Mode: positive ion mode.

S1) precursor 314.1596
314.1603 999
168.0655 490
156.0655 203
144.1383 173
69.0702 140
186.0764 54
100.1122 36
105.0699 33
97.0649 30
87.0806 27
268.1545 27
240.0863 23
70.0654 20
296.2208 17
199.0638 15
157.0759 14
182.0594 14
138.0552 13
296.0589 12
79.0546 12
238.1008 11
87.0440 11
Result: C15H24NO6+; most likely C15H23NO6 as [M+H]+. No structure assigned. Estimated probability 0.73. RT = 3.3 min.
Peaks: m/z 69.0702 C5H9+ | m/z 70.0654 C4H8N+ | m/z 87.0806 C5H11O+ | m/z 97.0649 C6H9O+ | m/z 100.1122 C6H14N+ | m/z 105.0699 C8H9+ | m/z 144.1383 C8H18NO+ | m/z 156.0655 C7H10NO3+ | m/z 168.0655 C8H10NO3+ | m/z 186.0764 C8H12NO4+ | m/z 240.0863 C11H14NO5+ | m/z 268.1545 C14H22NO4+ | m/z 314.1603 C15H24NO6+ (precursor)

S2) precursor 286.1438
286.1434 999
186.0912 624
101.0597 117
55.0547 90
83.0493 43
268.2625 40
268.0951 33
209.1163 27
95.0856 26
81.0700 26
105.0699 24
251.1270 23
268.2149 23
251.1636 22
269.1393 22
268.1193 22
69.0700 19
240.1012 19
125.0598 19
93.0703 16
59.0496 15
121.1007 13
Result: Composition C17H20NO3+; not identified further. Estimated probability 1.00. RT = 3.4 min.
Peaks: m/z 55.0547 C4H7+ | m/z 81.0700 C6H9+ | m/z 83.0493 C5H7O+ | m/z 95.0856 C7H11+ | m/z 101.0597 C5H9O2+ | m/z 186.0912 C12H12NO+ | m/z 209.1163 C12H17O3+ | m/z 286.1434 C17H20NO3+ (precursor)

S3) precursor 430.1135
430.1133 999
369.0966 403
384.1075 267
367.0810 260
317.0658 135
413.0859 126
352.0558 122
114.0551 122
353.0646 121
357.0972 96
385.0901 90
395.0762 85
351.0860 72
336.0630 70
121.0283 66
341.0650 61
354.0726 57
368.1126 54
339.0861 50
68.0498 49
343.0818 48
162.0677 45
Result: Composition C21H20NO9+; not identified further. Estimated probability 1.00. RT = 3.4 min.
Peaks: m/z 68.0498 C4H6N+ | m/z 114.0551 C5H8NO2+ | m/z 121.0283 C7H5O2+ | m/z 162.0677 C10H10O2+• | m/z 317.0658 C16H13O7+ | m/z 336.0630 C19H12O6+• | m/z 339.0861 C19H15O6+ | m/z 341.0650 C18H13O7+ | m/z 343.0818 C18H15O7+ | m/z 351.0860 C20H15O6+ | m/z 353.0646 C19H13O7+ | m/z 354.0726 C19H14O7+• | m/z 357.0972 C19H17O7+ | m/z 367.0810 C20H15O7+ | m/z 368.1126 C20H18NO6+ | m/z 369.0966 C20H17O7+ | m/z 384.1075 C20H18NO7+ | m/z 395.0762 C21H15O8+ | m/z 413.0859 C21H17O9+ | m/z 430.1133 C21H20NO9+ (precursor)

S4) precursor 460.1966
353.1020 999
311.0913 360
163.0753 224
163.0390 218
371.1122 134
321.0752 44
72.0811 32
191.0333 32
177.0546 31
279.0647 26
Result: Unassigned. RT = 3.5 min

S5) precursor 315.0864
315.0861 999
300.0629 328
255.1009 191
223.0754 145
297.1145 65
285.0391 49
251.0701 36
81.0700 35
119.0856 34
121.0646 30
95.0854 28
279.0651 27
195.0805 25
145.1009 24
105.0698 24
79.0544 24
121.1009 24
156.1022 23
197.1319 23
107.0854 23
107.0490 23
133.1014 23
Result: C17H15O6+; most likely C17H14O6 as [M+H]+. No structure assigned. Estimated probability 1.00. RT = 3.5 min.
Possible structures for C17H14O6 [M+H]+ (probability): Ermanin, COc1ccc(-c2oc3cc(O)cc(O)c3c(=O)c2OC)cc1 17% | Flavone + 2O + 2MeO, COc1c(-c2ccccc2)oc2c(OC)c(O)cc(O)c2c1=O 6% | Jaranol, COc1cc(O)c2c(=O)c(OC)c(-c3ccc(O)cc3)oc2c1 5% | Irisolidone, COc1ccc(-c2coc3cc(O)c(OC)c(O)c3c2=O)cc1 4% | something else 68%
Peaks: m/z 79.0544 C6H7+ | m/z 81.0700 C6H9+ | m/z 105.0698 C8H9+ | m/z 107.0490 C7H7O+ | m/z 119.0856 C9H11+ | m/z 121.0646 C8H9O+ | m/z 195.0805 C14H11O+ | m/z 223.0754 C15H11O2+ | m/z 251.0701 C16H11O3+ | m/z 279.0651 C17H11O4+ | m/z 285.0391 C15H9O6+ | m/z 300.0629 C16H12O6+• | m/z 315.0861 C17H15O6+ (precursor)

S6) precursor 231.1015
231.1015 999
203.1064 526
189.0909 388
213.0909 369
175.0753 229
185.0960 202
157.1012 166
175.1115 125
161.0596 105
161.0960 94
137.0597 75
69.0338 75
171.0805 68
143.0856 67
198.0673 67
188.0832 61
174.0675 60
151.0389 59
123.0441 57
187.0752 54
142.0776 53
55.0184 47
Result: Composition C14H15O3+; not identified further. Estimated probability 1.00. RT = 3.6 min.
Peaks: m/z 55.0184 C3H3O+ | m/z 69.0338 C4H5O+ | m/z 123.0441 C7H7O2+ | m/z 137.0597 C8H9O2+ | m/z 142.0776 C11H10+• | m/z 143.0856 C11H11+ | m/z 151.0389 C8H7O3+ | m/z 157.1012 C12H13+ | m/z 161.0596 C10H9O2+ | m/z 161.0960 C11H13O+ | m/z 171.0805 C12H11O+ | m/z 174.0675 C11H10O2+• | m/z 175.0753 C11H11O2+ | m/z 175.1115 C12H15O+ | m/z 185.0960 C13H13O+ | m/z 187.0752 C12H11O2+ | m/z 188.0832 C12H12O2+• | m/z 189.0909 C12H13O2+ | m/z 198.0673 C13H10O2+• | m/z 203.1064 C13H15O2+ | m/z 213.0909 C14H13O2+ | m/z 231.1015 C14H15O3+ (precursor)

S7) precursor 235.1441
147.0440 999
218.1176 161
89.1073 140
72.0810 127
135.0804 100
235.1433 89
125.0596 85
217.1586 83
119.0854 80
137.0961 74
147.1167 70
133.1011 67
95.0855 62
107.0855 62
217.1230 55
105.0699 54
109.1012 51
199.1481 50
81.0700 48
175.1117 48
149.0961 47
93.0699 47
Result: Ion formula probably C13H19N2O2+. Another ion of the same compound would help confirm this. Estimated probability 0.65. RT = 3.6 min.
Peaks: m/z 72.0810 C4H10N+ | m/z 81.0700 C6H9+ | m/z 89.1073 C4H13N2+ | m/z 93.0699 C7H9+ | m/z 95.0855 C7H11+ | m/z 105.0699 C8H9+ | m/z 107.0855 C8H11+ | m/z 109.1012 C8H13+ | m/z 119.0854 C9H11+ | m/z 125.0596 C7H9O2+ | m/z 135.0804 C9H11O+ | m/z 137.0961 C9H13O+ | m/z 147.0440 C9H7O2+ | m/z 147.1167 C11H15+ | m/z 149.0961 C10H13O+ | m/z 175.1117 C12H15O+ | m/z 218.1176 C13H16NO2+ | m/z 235.1433 C13H19N2O2+ (precursor)

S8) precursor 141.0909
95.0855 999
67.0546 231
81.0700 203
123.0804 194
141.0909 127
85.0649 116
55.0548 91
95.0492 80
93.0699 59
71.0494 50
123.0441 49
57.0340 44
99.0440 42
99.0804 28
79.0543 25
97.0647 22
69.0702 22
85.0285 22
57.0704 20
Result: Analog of FA 9:2; mass difference -14.0157, -CH2. So [M+H]+ of C8H12O2. Most simply one CH2 fewer (demethylated form or lower homolog), position undetermined. The scaffold is a hypothesis. RT = 3.6 min.
Peaks: m/z 55.0548 C4H7+ | m/z 57.0340 C3H5O+ | m/z 57.0704 C4H9+ | m/z 67.0546 C5H7+ | m/z 69.0702 C5H9+ | m/z 71.0494 C4H7O+ | m/z 79.0543 C6H7+ | m/z 81.0700 C6H9+ | m/z 85.0285 C4H5O2+ | m/z 85.0649 C5H9O+ | m/z 93.0699 C7H9+ | m/z 95.0492 C6H7O+ | m/z 95.0855 C7H11+ | m/z 97.0647 C6H9O+ | m/z 99.0440 C5H7O2+ | m/z 99.0804 C6H11O+ | m/z 123.0804 C8H11O+ | m/z 141.0909 C8H13O2+ (precursor)

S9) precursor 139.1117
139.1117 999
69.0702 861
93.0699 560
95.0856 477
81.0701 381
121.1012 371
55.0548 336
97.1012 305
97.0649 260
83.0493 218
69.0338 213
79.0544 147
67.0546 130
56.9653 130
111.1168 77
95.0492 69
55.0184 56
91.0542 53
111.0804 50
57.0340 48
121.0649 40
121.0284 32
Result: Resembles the [M+H]+ spectrum of Perillaldehyde (C=C(C)C1CC=C(C=O)CC1, m/z 151.1117); the precursor differs by -C. That gives C9H14O ([M+H]+). The formula is firmer than the structure. RT = 3.6 min.
Peaks: m/z 55.0184 C3H3O+ | m/z 55.0548 C4H7+ | m/z 57.0340 C3H5O+ | m/z 67.0546 C5H7+ | m/z 69.0338 C4H5O+ | m/z 69.0702 C5H9+ | m/z 79.0544 C6H7+ | m/z 81.0701 C6H9+ | m/z 83.0493 C5H7O+ | m/z 91.0542 C7H7+ | m/z 93.0699 C7H9+ | m/z 95.0492 C6H7O+ | m/z 95.0856 C7H11+ | m/z 97.0649 C6H9O+ | m/z 97.1012 C7H13+ | m/z 111.0804 C7H11O+ | m/z 111.1168 C8H15+ | m/z 139.1117 C9H15O+ (precursor)

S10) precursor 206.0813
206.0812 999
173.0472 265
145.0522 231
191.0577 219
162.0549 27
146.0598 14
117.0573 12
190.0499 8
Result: C11H12NO3+; most likely C11H11NO3 as [M+H]+. No structure assigned. Estimated probability 0.98. RT = 3.6 min.
Possible structures for C11H11NO3 [M+H]+ (probability): Swietenidin B, COc1c(OC)c2ccccc2[nH]c1=O 7% | 7,8-dimethoxy-2H-isoquinolin-1-one, COc1ccc2cc[nH]c(=O)c2c1OC 3% | something else 90%
Peaks: m/z 145.0522 C9H7NO+• | m/z 146.0598 C9H8NO+ | m/z 162.0549 C9H8NO2+ | m/z 173.0472 C10H7NO2+• | m/z 191.0577 C10H9NO3+• | m/z 206.0812 C11H12NO3+ (precursor)

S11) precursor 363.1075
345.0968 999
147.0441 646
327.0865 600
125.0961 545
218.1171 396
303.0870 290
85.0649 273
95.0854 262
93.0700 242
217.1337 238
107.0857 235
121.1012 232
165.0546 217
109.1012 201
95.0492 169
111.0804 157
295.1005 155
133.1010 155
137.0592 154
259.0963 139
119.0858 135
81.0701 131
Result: C18H19O8+; most likely C18H18O8 as [M+H]+. No structure assigned. Estimated probability 0.83. RT = 3.7 min.
Possible structures for C18H18O8 [M+H]+ (probability): Secosterigmatocystin, COc1cc(O)c(C(CO)C(O)CO)c2oc3cccc(O)c3c(=O)c12 22% | something else 78%
Peaks: m/z 81.0701 C6H9+ | m/z 85.0649 C5H9O+ | m/z 93.0700 C7H9+ | m/z 95.0492 C6H7O+ | m/z 95.0854 C7H11+ | m/z 107.0857 C8H11+ | m/z 109.1012 C8H13+ | m/z 111.0804 C7H11O+ | m/z 119.0858 C9H11+ | m/z 125.0961 C8H13O+ | m/z 137.0592 C8H9O2+ | m/z 147.0441 C9H7O2+ | m/z 165.0546 C9H9O3+ | m/z 259.0963 C15H15O4+ | m/z 303.0870 C16H15O6+ | m/z 327.0865 C18H15O6+ | m/z 345.0968 C18H17O7+

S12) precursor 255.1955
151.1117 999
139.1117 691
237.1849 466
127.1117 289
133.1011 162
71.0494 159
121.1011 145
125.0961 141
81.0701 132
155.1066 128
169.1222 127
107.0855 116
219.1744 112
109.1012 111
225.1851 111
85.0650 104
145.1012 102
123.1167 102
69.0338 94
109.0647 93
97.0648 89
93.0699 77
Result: Composition C15H27O3+; not identified further. Estimated probability 1.00. RT = 3.7 min.
Peaks: m/z 69.0338 C4H5O+ | m/z 71.0494 C4H7O+ | m/z 81.0701 C6H9+ | m/z 85.0650 C5H9O+ | m/z 93.0699 C7H9+ | m/z 97.0648 C6H9O+ | m/z 107.0855 C8H11+ | m/z 109.0647 C7H9O+ | m/z 109.1012 C8H13+ | m/z 123.1167 C9H15+ | m/z 125.0961 C8H13O+ | m/z 127.1117 C8H15O+ | m/z 139.1117 C9H15O+ | m/z 151.1117 C10H15O+ | m/z 155.1066 C9H15O2+ | m/z 169.1222 C10H17O2+ | m/z 219.1744 C15H23O+ | m/z 225.1851 C14H25O2+ | m/z 237.1849 C15H25O2+

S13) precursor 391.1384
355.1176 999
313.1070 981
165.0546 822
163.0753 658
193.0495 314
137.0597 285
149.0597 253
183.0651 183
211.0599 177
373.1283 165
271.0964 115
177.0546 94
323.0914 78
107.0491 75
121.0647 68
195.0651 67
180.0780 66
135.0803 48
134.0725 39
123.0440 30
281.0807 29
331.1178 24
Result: C20H23O8+; most likely C20H22O8 as [M+H]+. No structure assigned. Estimated probability 0.75. RT = 3.8 min.
Peaks: m/z 107.0491 C7H7O+ | m/z 121.0647 C8H9O+ | m/z 135.0803 C9H11O+ | m/z 137.0597 C8H9O2+ | m/z 149.0597 C9H9O2+ | m/z 163.0753 C10H11O2+ | m/z 165.0546 C9H9O3+ | m/z 177.0546 C10H9O3+ | m/z 183.0651 C9H11O4+ | m/z 193.0495 C10H9O4+ | m/z 195.0651 C10H11O4+ | m/z 211.0599 C10H11O5+ | m/z 271.0964 C16H15O4+ | m/z 313.1070 C18H17O5+ | m/z 323.0914 C19H15O5+ | m/z 355.1176 C20H19O6+ | m/z 373.1283 C20H21O7+

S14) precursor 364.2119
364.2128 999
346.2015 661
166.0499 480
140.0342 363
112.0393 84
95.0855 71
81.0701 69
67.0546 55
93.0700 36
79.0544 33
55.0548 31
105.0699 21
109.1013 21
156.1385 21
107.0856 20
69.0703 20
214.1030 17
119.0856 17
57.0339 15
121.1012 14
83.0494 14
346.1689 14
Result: Composition C20H30NO5+; not identified further. Estimated probability 0.99. RT = 3.8 min.
Peaks: m/z 55.0548 C4H7+ | m/z 67.0546 C5H7+ | m/z 79.0544 C6H7+ | m/z 81.0701 C6H9+ | m/z 93.0700 C7H9+ | m/z 95.0855 C7H11+ | m/z 112.0393 C5H6NO2+ | m/z 140.0342 C6H6NO3+ | m/z 166.0499 C8H8NO3+ | m/z 346.2015 C20H28NO4+ | m/z 364.2128 C20H30NO5+ (precursor)

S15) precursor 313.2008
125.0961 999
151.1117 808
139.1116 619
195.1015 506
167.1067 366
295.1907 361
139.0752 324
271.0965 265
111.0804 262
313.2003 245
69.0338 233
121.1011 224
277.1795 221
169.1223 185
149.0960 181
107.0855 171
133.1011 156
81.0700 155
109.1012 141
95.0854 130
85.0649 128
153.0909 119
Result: Composition C17H29O5+; not identified further. Estimated probability 0.98. RT = 3.8 min.
Peaks: m/z 69.0338 C4H5O+ | m/z 81.0700 C6H9+ | m/z 85.0649 C5H9O+ | m/z 95.0854 C7H11+ | m/z 107.0855 C8H11+ | m/z 109.1012 C8H13+ | m/z 111.0804 C7H11O+ | m/z 125.0961 C8H13O+ | m/z 139.0752 C8H11O2+ | m/z 139.1116 C9H15O+ | m/z 149.0960 C10H13O+ | m/z 151.1117 C10H15O+ | m/z 153.0909 C9H13O2+ | m/z 167.1067 C10H15O2+ | m/z 169.1223 C10H17O2+ | m/z 195.1015 C11H15O3+ | m/z 277.1795 C17H25O3+ | m/z 295.1907 C17H27O4+ | m/z 313.2003 C17H29O5+ (precursor)

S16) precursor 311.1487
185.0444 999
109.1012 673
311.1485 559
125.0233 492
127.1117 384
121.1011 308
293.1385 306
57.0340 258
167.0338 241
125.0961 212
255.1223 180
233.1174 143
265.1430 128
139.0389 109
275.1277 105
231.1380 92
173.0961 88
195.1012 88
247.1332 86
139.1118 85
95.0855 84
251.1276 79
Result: C16H23O6+; most likely C16H22O6 as [M+H]+. No structure assigned. Estimated probability 0.85. RT = 3.8 min.
Peaks: m/z 57.0340 C3H5O+ | m/z 95.0855 C7H11+ | m/z 109.1012 C8H13+ | m/z 125.0233 C6H5O3+ | m/z 125.0961 C8H13O+ | m/z 127.1117 C8H15O+ | m/z 139.0389 C7H7O3+ | m/z 139.1118 C9H15O+ | m/z 167.0338 C8H7O4+ | m/z 173.0961 C12H13O+ | m/z 185.0444 C8H9O5+ | m/z 195.1012 C11H15O3+ | m/z 231.1380 C15H19O2+ | m/z 233.1174 C14H17O3+ | m/z 247.1332 C15H19O3+ | m/z 251.1276 C14H19O4+ | m/z 255.1223 C13H19O5+ | m/z 265.1430 C15H21O4+ | m/z 275.1277 C16H19O4+ | m/z 293.1385 C16H21O5+ | m/z 311.1485 C16H23O6+ (precursor)

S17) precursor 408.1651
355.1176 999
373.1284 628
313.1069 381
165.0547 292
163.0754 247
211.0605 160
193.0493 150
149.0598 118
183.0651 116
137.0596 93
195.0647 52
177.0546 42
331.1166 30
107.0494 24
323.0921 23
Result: C20H26NO8+; most likely C20H22O8 as [M+NH4]+. No structure assigned. Estimated probability 0.99. RT = 3.9 min.
Peaks: m/z 137.0596 C8H9O2+ | m/z 149.0598 C9H9O2+ | m/z 163.0754 C10H11O2+ | m/z 165.0547 C9H9O3+ | m/z 177.0546 C10H9O3+ | m/z 183.0651 C9H11O4+ | m/z 193.0493 C10H9O4+ | m/z 195.0647 C10H11O4+ | m/z 211.0605 C10H11O5+ | m/z 313.1069 C18H17O5+ | m/z 355.1176 C20H19O6+ | m/z 373.1284 C20H21O7+

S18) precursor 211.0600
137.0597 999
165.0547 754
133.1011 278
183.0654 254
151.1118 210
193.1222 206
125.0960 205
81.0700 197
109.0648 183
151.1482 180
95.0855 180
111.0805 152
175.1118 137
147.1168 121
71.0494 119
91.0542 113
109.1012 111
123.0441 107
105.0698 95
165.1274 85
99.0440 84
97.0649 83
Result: Composition C10H11O5+; not identified further. Estimated probability 0.98. RT = 3.9 min.
Peaks: m/z 71.0494 C4H7O+ | m/z 81.0700 C6H9+ | m/z 91.0542 C7H7+ | m/z 95.0855 C7H11+ | m/z 97.0649 C6H9O+ | m/z 99.0440 C5H7O2+ | m/z 105.0698 C8H9+ | m/z 109.0648 C7H9O+ | m/z 111.0805 C7H11O+ | m/z 123.0441 C7H7O2+ | m/z 137.0597 C8H9O2+ | m/z 165.0547 C9H9O3+ | m/z 183.0654 C9H11O4+

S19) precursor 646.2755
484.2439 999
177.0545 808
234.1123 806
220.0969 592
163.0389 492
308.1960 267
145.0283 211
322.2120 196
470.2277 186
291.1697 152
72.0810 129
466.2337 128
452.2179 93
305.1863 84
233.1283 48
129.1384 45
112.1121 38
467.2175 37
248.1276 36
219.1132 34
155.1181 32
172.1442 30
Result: C35H40N3O9+; most likely C35H39N3O9 as [M+H]+. No structure assigned. Likely class: Cinnamic acids and derivatives. Estimated probability 0.98. RT = 3.9 min.
Possible structures for C35H39N3O9 [M+H]+ (probability): COc1cc(C=CC(=O)NCCCN(CCCCNC(=O)C=Cc2ccc(O)c(O)c2)C(=O)C=Cc2ccc(O)c(O)c2)ccc1O 27% | COc1cc(C=CC(=O)NCCCCN(CCCNC(=O)C=Cc2ccc(O)c(O)c2)C(=O)C=Cc2ccc(O)c(O)c2)ccc1O (in silico) 9% | something else 64%
Peaks: m/z 72.0810 C4H10N+ | m/z 129.1384 C7H17N2+ | m/z 145.0283 C9H5O2+ | m/z 163.0389 C9H7O3+ | m/z 177.0545 C10H9O3+ | m/z 220.0969 C12H14NO3+ | m/z 233.1283 C13H17N2O2+ | m/z 234.1123 C13H16NO3+ | m/z 291.1697 C16H23N2O3+ | m/z 305.1863 C17H25N2O3+ | m/z 308.1960 C16H26N3O3+ | m/z 322.2120 C17H28N3O3+ | m/z 452.2179 C25H30N3O5+ | m/z 466.2337 C26H32N3O5+ | m/z 470.2277 C25H32N3O6+ | m/z 484.2439 C26H34N3O6+

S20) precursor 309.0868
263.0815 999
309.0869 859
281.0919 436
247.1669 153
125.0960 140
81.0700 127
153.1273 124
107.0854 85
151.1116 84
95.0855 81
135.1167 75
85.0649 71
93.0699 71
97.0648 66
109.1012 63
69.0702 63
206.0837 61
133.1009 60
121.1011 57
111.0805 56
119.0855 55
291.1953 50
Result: C17H13N2O4+; most likely C17H12N2O4 as [M+H]+. No structure assigned. Estimated probability 0.86. RT = 3.9 min.
Possible structures for C17H12N2O4 [M+H]+ (probability): Flazin, O=C(O)c1cc2c([nH]c3ccccc32)c(-c2ccc(CO)o2)n1 33% | something else 67%
Peaks: m/z 263.0815 C16H11N2O2+ | m/z 281.0919 C16H13N2O3+ | m/z 309.0869 C17H13N2O4+ (precursor)

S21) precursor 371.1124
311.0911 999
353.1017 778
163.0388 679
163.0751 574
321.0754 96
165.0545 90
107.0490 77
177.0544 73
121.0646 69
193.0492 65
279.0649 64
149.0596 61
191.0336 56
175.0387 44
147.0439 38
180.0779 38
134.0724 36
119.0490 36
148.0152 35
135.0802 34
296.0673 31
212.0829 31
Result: Composition C20H19O7+; not identified further. Estimated probability 1.00. RT = 3.9 min.
Peaks: m/z 107.0490 C7H7O+ | m/z 121.0646 C8H9O+ | m/z 149.0596 C9H9O2+ | m/z 163.0388 C9H7O3+ | m/z 163.0751 C10H11O2+ | m/z 165.0545 C9H9O3+ | m/z 175.0387 C10H7O3+ | m/z 177.0544 C10H9O3+ | m/z 191.0336 C10H7O4+ | m/z 193.0492 C10H9O4+ | m/z 279.0649 C17H11O4+ | m/z 311.0911 C18H15O5+ | m/z 321.0754 C19H13O5+ | m/z 353.1017 C20H17O6+

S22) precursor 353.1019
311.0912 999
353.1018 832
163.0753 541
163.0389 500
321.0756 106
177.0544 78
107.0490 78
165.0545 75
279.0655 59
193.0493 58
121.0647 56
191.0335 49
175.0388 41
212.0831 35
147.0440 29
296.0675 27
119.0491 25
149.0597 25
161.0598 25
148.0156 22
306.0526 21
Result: Composition C20H17O6+; not identified further. Estimated probability 0.98. RT = 3.9 min.
Peaks: m/z 107.0490 C7H7O+ | m/z 121.0647 C8H9O+ | m/z 163.0389 C9H7O3+ | m/z 163.0753 C10H11O2+ | m/z 165.0545 C9H9O3+ | m/z 175.0388 C10H7O3+ | m/z 177.0544 C10H9O3+ | m/z 191.0335 C10H7O4+ | m/z 193.0493 C10H9O4+ | m/z 279.0655 C17H11O4+ | m/z 311.0912 C18H15O5+ | m/z 321.0756 C19H13O5+ | m/z 353.1018 C20H17O6+ (precursor)

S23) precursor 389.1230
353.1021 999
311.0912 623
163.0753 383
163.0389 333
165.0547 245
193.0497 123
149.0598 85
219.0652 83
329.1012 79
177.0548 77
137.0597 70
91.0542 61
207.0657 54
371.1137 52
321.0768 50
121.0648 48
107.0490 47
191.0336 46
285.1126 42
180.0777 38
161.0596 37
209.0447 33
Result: Composition C20H21O8+; not identified further. Estimated probability 1.00. RT = 3.9 min.
Peaks: m/z 91.0542 C7H7+ | m/z 107.0490 C7H7O+ | m/z 121.0648 C8H9O+ | m/z 137.0597 C8H9O2+ | m/z 149.0598 C9H9O2+ | m/z 163.0389 C9H7O3+ | m/z 163.0753 C10H11O2+ | m/z 165.0547 C9H9O3+ | m/z 177.0548 C10H9O3+ | m/z 191.0336 C10H7O4+ | m/z 193.0497 C10H9O4+ | m/z 207.0657 C11H11O4+ | m/z 219.0652 C12H11O4+ | m/z 285.1126 C17H17O4+ | m/z 311.0912 C18H15O5+ | m/z 321.0768 C19H13O5+ | m/z 329.1012 C18H17O6+ | m/z 353.1021 C20H17O6+ | m/z 371.1137 C20H19O7+

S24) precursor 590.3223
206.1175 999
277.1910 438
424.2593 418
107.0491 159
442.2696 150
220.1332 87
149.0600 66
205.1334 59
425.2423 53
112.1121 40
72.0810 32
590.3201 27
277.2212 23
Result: C34H44N3O6+; most likely C34H43N3O6 as [M+H]+. No structure assigned. Likely class: Phenols. Estimated probability 0.91. RT = 3.9 min.
Possible structures for C34H43N3O6 [M+H]+ (probability): O=C(CCc1ccc(O)cc1)NCCCCN(CCCNC(=O)CCc1ccc(O)cc1)C(=O)CCc1ccc(O)cc1 (in silico) 20% | something else 80%
Peaks: m/z 107.0491 C7H7O+ | m/z 149.0600 C9H9O2+ | m/z 205.1334 C12H17N2O+ | m/z 206.1175 C12H16NO2+ | m/z 220.1332 C13H18NO2+ | m/z 277.1910 C16H25N2O2+ | m/z 424.2593 C25H34N3O3+ | m/z 425.2423 C25H33N2O4+ | m/z 442.2696 C25H36N3O4+ | m/z 590.3201 C34H44N3O6+ (precursor)

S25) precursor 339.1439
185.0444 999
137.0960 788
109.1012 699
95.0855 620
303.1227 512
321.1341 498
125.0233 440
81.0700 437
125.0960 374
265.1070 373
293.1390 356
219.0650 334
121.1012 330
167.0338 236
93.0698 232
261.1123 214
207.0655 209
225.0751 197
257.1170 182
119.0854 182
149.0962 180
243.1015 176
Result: Composition C17H23O7+; not identified further. Estimated probability 0.99. RT = 4.0 min.
Peaks: m/z 81.0700 C6H9+ | m/z 93.0698 C7H9+ | m/z 95.0855 C7H11+ | m/z 109.1012 C8H13+ | m/z 119.0854 C9H11+ | m/z 125.0233 C6H5O3+ | m/z 125.0960 C8H13O+ | m/z 137.0960 C9H13O+ | m/z 149.0962 C10H13O+ | m/z 167.0338 C8H7O4+ | m/z 185.0444 C8H9O5+ | m/z 207.0655 C11H11O4+ | m/z 219.0650 C12H11O4+ | m/z 225.0751 C11H13O5+ | m/z 243.1015 C15H15O3+ | m/z 257.1170 C16H17O3+ | m/z 261.1123 C15H17O4+ | m/z 265.1070 C14H17O5+ | m/z 293.1390 C16H21O5+ | m/z 303.1227 C17H19O5+ | m/z 321.1341 C17H21O6+

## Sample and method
Source given for the study: environmental samples
Mass spectrometer: Q Exactive
Run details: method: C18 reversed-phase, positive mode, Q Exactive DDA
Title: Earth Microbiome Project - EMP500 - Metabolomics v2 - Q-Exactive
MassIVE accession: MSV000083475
